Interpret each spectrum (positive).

{"spectrumId": "S1", "precMz": 152.0708, "chargeState": "1+", "mz": [77.0398, 79.0553, 81.0346, 89.0394, 95.0496, 105.0448, 106.0655, 107.0496, 108.0528, 109.0285, 110.0362, 117.0339, 123.0440, 134.0602, 135.0443, 135.0644, 152.0712], "height": [17, 28, 12, 14, 23, 52, 38, 100, 7, 10, 5, 4, 36, 46, 13, 7, 5], "ion": ["", "C6H7+ (C2H3NO2 lost)", "", "C7H5+ (CH5NO2 lost)", "C6H7O+ (C2H3NO lost)", "", "C7H8N+ (CH2O2 lost)", "C7H7O+ (CH3NO lost)", "", "C6H5O2+ (C2H5N lost)", "", "C8H5O+ (H2O + NH3 lost)", "C7H7O2+ (CH3N lost)", "C8H8NO+ (H2O lost)", "C8H7O2+ (NH3 lost)", "", "C8H10NO2+ (precursor)"]}
Result: Composition C8H10NO2+; not identified further. Likely class: Phenols. Retention 0.6 min.

{"spectrumId": "S2", "precMz": 198.1128, "chargeState": "1+", "mz": [79.0554, 95.0503, 105.0449, 106.0657, 107.0495, 108.0524, 109.0285, 123.0441, 134.0601, 135.0443, 136.0465, 152.0712, 153.0743], "height": [8, 3, 7, 26, 100, 6, 13, 7, 48, 50, 3, 64, 4], "ion": ["", "", "", "C7H8N+ (C3H8O3 lost)", "C7H7O+ (C3H9NO2 lost)", "", "C6H5O2+ (C4H11NO lost)", "C7H7O2+ (C3H9NO lost)", "C8H8NO+ (C2H8O2 lost)", "C8H7O2+ (C2H9NO lost)", "", "C8H10NO2+ (C2H6O lost)", ""]}
Result: Ion C10H16NO3+, likely [M+H]+ of C10H15NO3; structure open. Retention 0.6 min.
Ranked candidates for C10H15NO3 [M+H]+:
4-(2-amino-1-ethoxyethyl)benzene-1,2-diol, CCOC(CN)c1ccc(O)c(O)c1 (0.33)
something else (0.67)

{"spectrumId": "S3", "precMz": 149.0597, "chargeState": "1+", "mz": [77.0403, 79.0554, 81.0342, 89.0395, 95.0497, 105.0448, 106.0657, 107.0497, 109.0287, 110.0357, 117.0347, 123.0442, 134.0600, 135.0436], "height": [13, 23, 9, 11, 23, 45, 35, 100, 11, 3, 5, 41, 45, 12], "ion": ["", "", "C5H5O+ (C4H4O lost)", "C7H5+ (C2H4O2 lost)", "C6H7O+ (C3H2O lost)", "", "", "C7H7O+ (C2H2O lost)", "C6H5O2+ (C3H4 lost)", "", "", "C7H7O2+ (C2H2 lost)", "", "C8H7O2+ (CH2 lost)"]}
Result: Composition C9H9O2+; not identified further. Retention 0.7 min.

{"spectrumId": "S4", "precMz": 250.1069, "chargeState": "1+", "mz": [137.0596, 164.0696, 167.0710, 175.0631, 177.0797, 178.0839, 189.0794, 190.0875, 204.1016, 205.1045, 206.1188, 232.0961, 233.0994, 250.1080], "height": [8, 5, 4, 4, 13, 19, 8, 15, 89, 10, 13, 100, 12, 56], "ion": ["C8H9O2+ (C5H7NO2 lost)", "", "", "", "", "", "", "", "C12H14NO2+ (CH2O2 lost)", "", "", "C13H14NO3+ (H2O lost)", "", "C13H16NO4+ (precursor)"]}
Result: Composition C13H16NO4+; not identified further. Retention 0.8 min.

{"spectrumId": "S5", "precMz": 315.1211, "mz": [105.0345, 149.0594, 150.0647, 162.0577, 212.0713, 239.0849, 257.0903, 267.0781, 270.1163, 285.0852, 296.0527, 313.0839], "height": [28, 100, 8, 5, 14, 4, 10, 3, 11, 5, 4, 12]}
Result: No confident match or formula. Retention 1.0 min.

{"spectrumId": "S6", "precMz": 190.0497, "chargeState": "1+", "mz": [89.0402, 116.0495, 134.0615, 144.0443, 162.0551, 163.0573], "height": [7, 22, 4, 15, 100, 5], "ion": ["", "C8H6N+ (C2H2O3 lost)", "", "C9H6NO+ (CH2O2 lost)", "C9H8NO2+ (CO lost)", ""]}
Result: Kynurenic acid, C10H7NO3, [M+H]+, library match (level 2). SMILES O=C(O)c1cc(=O)c2ccccc2[nH]1. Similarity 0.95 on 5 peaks. Retention 1.4 min.

{"spectrumId": "S7", "precMz": 209.1172, "chargeState": "1+", "mz": [79.0550, 83.0516, 91.0545, 93.0697, 95.0488, 97.0661, 103.0543, 105.0444, 105.0699, 107.0498, 107.0861, 109.0623, 115.0537, 116.0625, 117.0713, 119.0857, 121.0643, 121.1003, 123.0808, 129.0701, 130.0780, 131.0855, 132.0894, 145.1006, 149.0563, 149.0953, 150.0982, 153.0558], "height": [33, 7, 34, 29, 11, 12, 8, 12, 24, 18, 62, 9, 14, 9, 8, 14, 19, 23, 11, 18, 16, 100, 15, 21, 7, 54, 12, 6], "ion": ["C6H7+ (C6H10O3 lost)", "", "C7H7+ (C5H10O3 lost)", "C7H9+ (C5H8O3 lost)", "C6H7O+ (C6H10O2 lost)", "", "C8H7+ (C4H10O3 lost)", "", "C8H9+ (C4H8O3 lost)", "C7H7O+ (C5H10O2 lost)", "C8H11+ (C4H6O3 lost)", "", "C9H7+ (C3H10O3 lost)", "", "", "C9H11+ (C3H6O3 lost)", "C8H9O+ (C4H8O2 lost)", "C9H13+ (C3H4O3 lost)", "C8H11O+ (C4H6O2 lost)", "C10H9+ (C2H8O3 lost)", "C10H10+•", "C10H11+ (C2H6O3 lost)", "", "C11H13+ (CH2O2 + H2O lost)", "", "C10H13O+ (C2H4O2 lost)", "", ""]}
Result: Composition C12H17O3+; not identified further. Retention 2.9 min.

{"spectrumId": "S8", "precMz": 491.1761, "chargeState": "1+", "mz": [147.0435, 175.0392, 176.0419, 207.0652, 208.0704, 209.0696, 351.1080], "height": [10, 37, 3, 100, 13, 3, 6], "ion": ["C9H7O2+", "C10H7O3+", "", "C11H11O4+", "", "", ""]}
Result: Ion C21H31O13+, likely [M+H]+ of C21H30O13; structure open. Retention 3.1 min.
Ranked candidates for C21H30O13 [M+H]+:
COc1cc(C=CC(=O)OCC2OC(OCC(O)C(O)CO)C(O)C(O)C2O)cc(OC)c1O (in silico) (0.20)
something else (0.80)

{"spectrumId": "S9", "precMz": 344.1499, "chargeState": "1+", "mz": [89.0412, 91.0546, 105.0313, 117.0337, 119.0493, 137.0593, 145.0278, 146.0321, 149.0592, 151.0744, 152.0666, 163.0731, 177.0540, 178.0564, 207.0655, 342.1316], "height": [9, 9, 10, 14, 11, 7, 90, 17, 20, 23, 5, 8, 100, 10, 6, 6], "ion": ["", "C7H7+", "", "C8H5O+", "C8H7O+", "C8H9O2+", "C9H5O2+ (C10H17NO3 lost)", "", "C9H9O2+ (C10H13NO3 lost)", "", "", "", "C10H9O3+ (C9H13NO2 lost)", "", "C11H11O4+ (C8H11NO lost)", ""]}
Result: Composition C19H22NO5+; not identified further. Likely class: Cinnamic acids and derivatives. Retention 3.4 min.

{"spectrumId": "S10", "precMz": 209.1172, "chargeState": "1+", "mz": [79.0551, 83.0510, 91.0547, 93.0703, 95.0503, 97.0655, 103.0554, 105.0445, 105.0704, 107.0493, 107.0864, 109.0636, 115.0532, 116.0625, 117.0688, 119.0828, 121.0652, 121.1011, 125.0590, 129.0693, 130.0776, 131.0857, 132.0893, 135.0793, 145.1010, 149.0956, 153.0564, 163.1120], "height": [27, 8, 61, 30, 16, 11, 9, 23, 35, 19, 71, 9, 13, 9, 17, 7, 22, 23, 10, 8, 20, 100, 10, 7, 29, 57, 11, 11], "ion": ["C6H7+ (C6H10O3 lost)", "", "C7H7+ (C5H10O3 lost)", "C7H9+ (C5H8O3 lost)", "", "C6H9O+ (C6H8O2 lost)", "", "", "C8H9+ (C4H8O3 lost)", "C7H7O+ (C5H10O2 lost)", "C8H11+ (C4H6O3 lost)", "", "", "", "", "", "C8H9O+ (C4H8O2 lost)", "C9H13+ (C3H4O3 lost)", "C7H9O2+ (C5H8O lost)", "C10H9+ (C2H8O3 lost)", "C10H10+•", "C10H11+ (C2H6O3 lost)", "", "", "C11H13+ (CH2O2 + H2O lost)", "C10H13O+ (C2H4O2 lost)", "", "C11H15O+ (CH2O2 lost)"]}
Result: Composition C12H17O3+; not identified further. Retention 3.4 min.

{"spectrumId": "S11", "precMz": 475.1444, "chargeState": "1+", "mz": [119.0498, 147.0438, 175.0389, 176.0419, 207.0651, 208.0680], "height": [5, 11, 41, 5, 100, 14], "ion": ["C8H7O+", "C9H7O2+", "C10H7O3+", "", "C11H11O4+", ""]}
Result: Composition C20H27O13+; not identified further. Likely class: Organooxygen compounds. Retention 3.6 min.

{"spectrumId": "S12", "precMz": 497.1270, "chargeState": "1+", "mz": [119.0459, 137.0615, 147.0457, 149.0624, 163.0018, 175.0382, 177.0499, 181.0872, 207.0648, 208.0665, 224.0921, 291.0662, 299.0461, 321.0954, 322.1008, 325.1064, 363.1078, 417.1123, 425.0651, 479.1142, 497.1267], "height": [3, 3, 4, 2, 2, 11, 5, 3, 19, 2, 3, 4, 3, 33, 6, 2, 5, 3, 3, 3, 100], "ion": ["C6H8NaO+", "", "", "", "", "C10H7O3+", "", "", "C11H11O4+", "", "", "C18H11O4+", "", "C14H18NaO7+ (C6H8O6 lost)", "", "C19H17O5+ (CH9NaO8 lost)", "C18H19O8+ (C2H7NaO5 lost)", "", "", "C20H24NaO12+ (H2O lost)", "C20H26NaO13+ (precursor)"]}
Result: Ion C20H26NaO13+, likely [M+Na]+ of C20H26O13; structure open. Likely class: Organooxygen compounds. Retention 3.6 min.
Ranked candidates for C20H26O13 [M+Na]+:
COc1cc(C=CC(=O)OCC(O)COC2OC(C(=O)O)C(O)C(O)C2O)cc(OC)c1O (in silico) (0.13)
something else (0.87)

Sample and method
Source given for the study: food metagenome
Mass spectrometer: maXis
Material: red chard
Method: dilution 1x
Dataset: GFOP - subsets - Qemistree
